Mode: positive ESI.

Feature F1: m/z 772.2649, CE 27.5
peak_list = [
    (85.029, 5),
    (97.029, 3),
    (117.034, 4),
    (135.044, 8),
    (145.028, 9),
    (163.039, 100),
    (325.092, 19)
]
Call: Ion C34H46NO19+, likely [M+NH4]+ of C34H42O19; structure open. Class: Cinnamic acids and derivatives. Estimated probability 0.99.
Peak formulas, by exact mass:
- 85.029: C4H5O2+
- 135.044: C8H7O2+
- 145.028: C9H5O2+
- 163.039: C9H7O3+
- 325.092: C15H17O8+

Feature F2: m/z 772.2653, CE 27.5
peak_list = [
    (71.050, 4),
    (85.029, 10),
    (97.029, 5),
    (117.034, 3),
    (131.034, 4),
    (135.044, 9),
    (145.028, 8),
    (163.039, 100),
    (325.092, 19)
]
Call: Ion C34H46NO19+, likely [M+NH4]+ of C34H42O19; structure open. Class: Cinnamic acids and derivatives. Estimated probability 0.99.
Peak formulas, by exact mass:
- 85.029: C4H5O2+
- 97.029: C5H5O2+
- 135.044: C8H7O2+
- 145.028: C9H5O2+
- 163.039: C9H7O3+
- 325.092: C15H17O8+

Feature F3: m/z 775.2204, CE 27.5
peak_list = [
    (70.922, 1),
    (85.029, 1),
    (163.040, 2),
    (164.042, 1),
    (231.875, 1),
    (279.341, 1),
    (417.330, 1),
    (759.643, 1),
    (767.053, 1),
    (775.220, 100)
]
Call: Unassigned.

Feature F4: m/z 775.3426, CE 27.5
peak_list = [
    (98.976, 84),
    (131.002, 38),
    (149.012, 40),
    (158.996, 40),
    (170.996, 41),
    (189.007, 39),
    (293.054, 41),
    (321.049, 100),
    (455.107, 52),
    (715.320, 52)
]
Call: No confident match or formula.

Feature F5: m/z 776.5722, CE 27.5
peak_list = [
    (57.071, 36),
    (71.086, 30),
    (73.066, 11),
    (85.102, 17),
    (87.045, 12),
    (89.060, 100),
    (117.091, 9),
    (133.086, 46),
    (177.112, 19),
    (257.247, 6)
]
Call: Ion C38H82NO14+, likely [M+NH4]+ of C38H78O14; structure open. Class: Organooxygen compounds. Estimated probability 0.93.
Structure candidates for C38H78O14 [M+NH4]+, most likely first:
- CCCCCCCCCCCCOCCOCCOCCOCCOCCOCCOCCOCCOCCOCCOCCOCCOCCO: 47%
- not listed: 53%
Peak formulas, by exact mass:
- 57.071: C4H9+
- 71.086: C5H11+
- 73.066: C4H9O+
- 85.102: C6H13+
- 87.045: C4H7O2+
- 89.060: C4H9O2+
- 117.091: C6H13O2+
- 133.086: C6H13O3+
- 177.112: C8H17O4+
- 257.247: C16H33O2+

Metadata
Study organism: Leonurus japonicus
MS platform: Q Exactive
Project: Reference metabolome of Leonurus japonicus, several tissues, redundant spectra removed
